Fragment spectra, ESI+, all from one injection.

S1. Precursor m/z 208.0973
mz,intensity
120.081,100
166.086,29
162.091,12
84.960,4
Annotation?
Putatively N-acetylphenylalanine (C11H13NO3, [M+H]+): CC(=O)NC(Cc1ccccc1)C(=O)O. It comes off at 67.6 min.
Assigned peaks: 166.086: C9H12NO2+; 162.091: C10H12NO+; 120.081: C8H10N+ phenylalanine immonium

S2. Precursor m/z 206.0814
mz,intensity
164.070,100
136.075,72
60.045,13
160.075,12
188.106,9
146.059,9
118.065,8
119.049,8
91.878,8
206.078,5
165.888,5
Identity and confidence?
Composition C11H12NO3+; not identified further. It comes off at 67.6 min.
Assigned peaks: 206.078: C11H12NO3+ (precursor); 164.070: C9H10NO2+; 160.075: C10H10NO+; 146.059: C9H8NO+; 136.075: C8H10NO+; 119.049: C8H7O+; 118.065: C8H8N+; 60.045: C2H6NO+

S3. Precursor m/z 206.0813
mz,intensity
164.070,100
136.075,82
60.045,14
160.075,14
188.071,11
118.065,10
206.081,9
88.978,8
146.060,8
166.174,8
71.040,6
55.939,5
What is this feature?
Composition C11H12NO3+; not identified further. It comes off at 67.9 min.
Assigned peaks: 206.081: C11H12NO3+ (precursor); 188.071: C11H10NO2+; 164.070: C9H10NO2+; 160.075: C10H10NO+; 146.060: C9H8NO+; 136.075: C8H10NO+; 118.065: C8H8N+; 60.045: C2H6NO+

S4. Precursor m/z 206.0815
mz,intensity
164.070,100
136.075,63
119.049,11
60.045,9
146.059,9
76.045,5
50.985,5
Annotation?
Composition C11H12NO3+; not identified further. It comes off at 67.5 min.
Assigned peaks: 164.070: C9H10NO2+; 146.059: C9H8NO+; 136.075: C8H10NO+; 119.049: C8H7O+; 60.045: C2H6NO+

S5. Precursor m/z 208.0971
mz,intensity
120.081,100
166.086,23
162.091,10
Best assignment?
Putatively N-acetylphenylalanine (C11H13NO3, [M+H]+): CC(=O)NC(Cc1ccccc1)C(=O)O. It comes off at 67.8 min.
Assigned peaks: 166.086: C9H12NO2+; 162.091: C10H12NO+; 120.081: C8H10N+ phenylalanine immonium

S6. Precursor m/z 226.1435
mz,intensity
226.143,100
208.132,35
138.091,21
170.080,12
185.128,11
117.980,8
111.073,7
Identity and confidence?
Ion C12H20NO3+, likely [M+H]+ of C12H19NO3; structure open. It comes off at 67.7 min.
Assigned peaks: 226.143: C12H20NO3+ (precursor); 208.132: C12H18NO2+; 170.080: C8H12NO3+; 138.091: C8H12NO+

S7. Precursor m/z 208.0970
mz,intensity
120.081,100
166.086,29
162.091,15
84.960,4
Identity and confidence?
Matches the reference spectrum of N-acetylphenylalanine. Formula C11H13NO3, ion [M+H]+, structure CC(=O)NC(Cc1ccccc1)C(=O)O. Belongs to Carboxylic acids and derivatives. It comes off at 67.9 min.
Assigned peaks: 166.086: C9H12NO2+; 162.091: C10H12NO+; 120.081: C8H10N+ phenylalanine immonium

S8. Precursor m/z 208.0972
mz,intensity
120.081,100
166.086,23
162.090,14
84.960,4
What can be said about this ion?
C11H13NO3, seen as [M+H]+. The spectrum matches N-acetylphenylalanine, CC(=O)NC(Cc1ccccc1)C(=O)O (MSI level 2). It comes off at 67.5 min.
Assigned peaks: 166.086: C9H12NO2+; 162.090: C10H12NO+; 120.081: C8H10N+ phenylalanine immonium

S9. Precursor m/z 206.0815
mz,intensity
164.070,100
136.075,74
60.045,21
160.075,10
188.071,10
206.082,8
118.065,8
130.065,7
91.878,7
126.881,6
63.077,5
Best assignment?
Composition C11H12NO3+; not identified further. It comes off at 67.7 min.
Assigned peaks: 206.082: C11H12NO3+ (precursor); 188.071: C11H10NO2+; 164.070: C9H10NO2+; 160.075: C10H10NO+; 136.075: C8H10NO+; 130.065: C9H8N+; 118.065: C8H8N+; 60.045: C2H6NO+

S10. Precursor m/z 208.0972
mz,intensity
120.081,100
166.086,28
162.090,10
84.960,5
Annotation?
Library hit: N-acetylphenylalanine; C11H13NO3; [M+H]+; CC(=O)NC(Cc1ccccc1)C(=O)O. (Organic acids and derivatives / Carboxylic acids and derivatives). It comes off at 67.7 min.
Assigned peaks: 166.086: C9H12NO2+; 162.090: C10H12NO+; 120.081: C8H10N+ phenylalanine immonium

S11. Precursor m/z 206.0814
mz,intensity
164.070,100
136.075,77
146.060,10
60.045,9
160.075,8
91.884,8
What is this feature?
Composition C11H12NO3+; not identified further. It comes off at 67.9 min.
Assigned peaks: 164.070: C9H10NO2+; 160.075: C10H10NO+; 146.060: C9H8NO+; 136.075: C8H10NO+; 60.045: C2H6NO+

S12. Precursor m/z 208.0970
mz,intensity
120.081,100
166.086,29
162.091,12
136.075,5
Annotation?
N-acetylphenylalanine, C11H13NO3, [M+H]+, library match (level 2). SMILES c1ccc(CC(NC(C)=O)C(=O)O)cc1. It comes off at 67.9 min.
Assigned peaks: 166.086: C9H12NO2+; 162.091: C10H12NO+; 120.081: C8H10N+ phenylalanine immonium

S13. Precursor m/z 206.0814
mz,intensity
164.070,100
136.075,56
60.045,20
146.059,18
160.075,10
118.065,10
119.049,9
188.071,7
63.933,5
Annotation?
Composition C11H12NO3+; not identified further. It comes off at 67.8 min.
Assigned peaks: 188.071: C11H10NO2+; 164.070: C9H10NO2+; 160.075: C10H10NO+; 146.059: C9H8NO+; 136.075: C8H10NO+; 119.049: C8H7O+; 118.065: C8H8N+; 60.045: C2H6NO+

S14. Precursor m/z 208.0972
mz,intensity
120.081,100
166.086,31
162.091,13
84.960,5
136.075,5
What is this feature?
Putatively N-acetylphenylalanine (C11H13NO3, [M+H]+): CC(=O)NC(Cc1ccccc1)C(=O)O. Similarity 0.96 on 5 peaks. It comes off at 67.5 min.
Assigned peaks: 166.086: C9H12NO2+; 162.091: C10H12NO+; 120.081: C8H10N+ phenylalanine immonium

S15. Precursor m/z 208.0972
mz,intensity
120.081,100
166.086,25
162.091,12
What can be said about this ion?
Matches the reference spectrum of N-acetylphenylalanine. Formula C11H13NO3, ion [M+H]+, structure CC(=O)NC(Cc1ccccc1)C(=O)O. Belongs to Organic acids and derivatives > Carboxylic acids and derivatives. It comes off at 67.6 min.
Assigned peaks: 166.086: C9H12NO2+; 162.091: C10H12NO+; 120.081: C8H10N+ phenylalanine immonium

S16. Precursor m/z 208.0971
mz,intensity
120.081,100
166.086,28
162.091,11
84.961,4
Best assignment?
Level 2: N-acetylphenylalanine | C11H13NO3 | [M+H]+ | CC(=O)NC(Cc1ccccc1)C(=O)O. (Carboxylic acids and derivatives). It comes off at 67.8 min.
Assigned peaks: 166.086: C9H12NO2+; 162.091: C10H12NO+; 120.081: C8H10N+ phenylalanine immonium

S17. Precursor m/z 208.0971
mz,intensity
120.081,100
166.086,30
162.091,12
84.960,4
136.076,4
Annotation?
Putatively N-acetylphenylalanine (C11H13NO3, [M+H]+): CC(=O)NC(Cc1ccccc1)C(=O)O. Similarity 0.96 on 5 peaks. It comes off at 67.7 min.
Assigned peaks: 166.086: C9H12NO2+; 162.091: C10H12NO+; 120.081: C8H10N+ phenylalanine immonium

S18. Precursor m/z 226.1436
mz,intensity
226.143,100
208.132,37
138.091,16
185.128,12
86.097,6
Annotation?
Ion C12H20NO3+, likely [M+H]+ of C12H19NO3; structure open. It comes off at 67.9 min.
Assigned peaks: 226.143: C12H20NO3+ (precursor); 208.132: C12H18NO2+; 138.091: C8H12NO+; 86.097: C5H12N+

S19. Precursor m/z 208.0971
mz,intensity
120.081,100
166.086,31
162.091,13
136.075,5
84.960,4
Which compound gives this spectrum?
N-acetylphenylalanine, C11H13NO3, [M+H]+, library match (level 2). SMILES CC(=O)NC(Cc1ccccc1)C(=O)O. Class: Organic acids and derivatives > Carboxylic acids and derivatives. It comes off at 67.6 min.
Assigned peaks: 166.086: C9H12NO2+; 162.091: C10H12NO+; 120.081: C8H10N+ phenylalanine immonium

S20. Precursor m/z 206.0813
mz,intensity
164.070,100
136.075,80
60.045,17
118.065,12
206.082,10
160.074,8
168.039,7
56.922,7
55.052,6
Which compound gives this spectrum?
Composition C11H12NO3+; not identified further. It comes off at 67.8 min.
Assigned peaks: 206.082: C11H12NO3+ (precursor); 164.070: C9H10NO2+; 160.074: C10H10NO+; 136.075: C8H10NO+; 118.065: C8H8N+; 60.045: C2H6NO+

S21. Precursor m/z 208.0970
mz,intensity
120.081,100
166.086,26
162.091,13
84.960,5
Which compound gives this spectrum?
Level 2: N-acetylphenylalanine | C11H13NO3 | [M+H]+ | CC(=O)NC(Cc1ccccc1)C(=O)O. It comes off at 67.9 min.
Assigned peaks: 166.086: C9H12NO2+; 162.091: C10H12NO+; 120.081: C8H10N+ phenylalanine immonium

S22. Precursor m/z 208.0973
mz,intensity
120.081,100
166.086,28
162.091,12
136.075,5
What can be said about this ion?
N-acetylphenylalanine, C11H13NO3, [M+H]+, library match (level 2). SMILES CC(=O)NC(Cc1ccccc1)C(=O)O. It comes off at 67.8 min.
Assigned peaks: 166.086: C9H12NO2+; 162.091: C10H12NO+; 120.081: C8H10N+ phenylalanine immonium

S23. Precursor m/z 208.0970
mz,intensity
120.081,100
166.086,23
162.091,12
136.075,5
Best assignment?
N-acetylphenylalanine, C11H13NO3, [M+H]+, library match (level 2). SMILES CC(=O)NC(Cc1ccccc1)C(=O)O. It comes off at 67.9 min.
Assigned peaks: 166.086: C9H12NO2+; 162.091: C10H12NO+; 120.081: C8H10N+ phenylalanine immonium

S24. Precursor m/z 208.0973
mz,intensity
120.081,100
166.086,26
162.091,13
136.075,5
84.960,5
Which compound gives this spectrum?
N-acetylphenylalanine, C11H13NO3, [M+H]+, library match (level 2). SMILES CC(=O)NC(Cc1ccccc1)C(=O)O. Belongs to Organic acids and derivatives > Carboxylic acids and derivatives. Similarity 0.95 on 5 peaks. It comes off at 67.7 min.
Assigned peaks: 166.086: C9H12NO2+; 162.091: C10H12NO+; 120.081: C8H10N+ phenylalanine immonium

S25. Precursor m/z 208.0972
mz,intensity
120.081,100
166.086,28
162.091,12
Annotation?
[M+H]+ of N-acetylphenylalanine (C11H13NO3); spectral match. CC(=O)NC(Cc1ccccc1)C(=O)O. It comes off at 67.6 min.
Assigned peaks: 166.086: C9H12NO2+; 162.091: C10H12NO+; 120.081: C8H10N+ phenylalanine immonium

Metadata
Source: Streptomyces coelicolor
Mass spectrometer: Diones UltiMate 3000
Preparation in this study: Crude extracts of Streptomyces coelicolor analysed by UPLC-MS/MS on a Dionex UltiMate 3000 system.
Dataset: Streptomyces data August 2019
Tags: Streptomyces
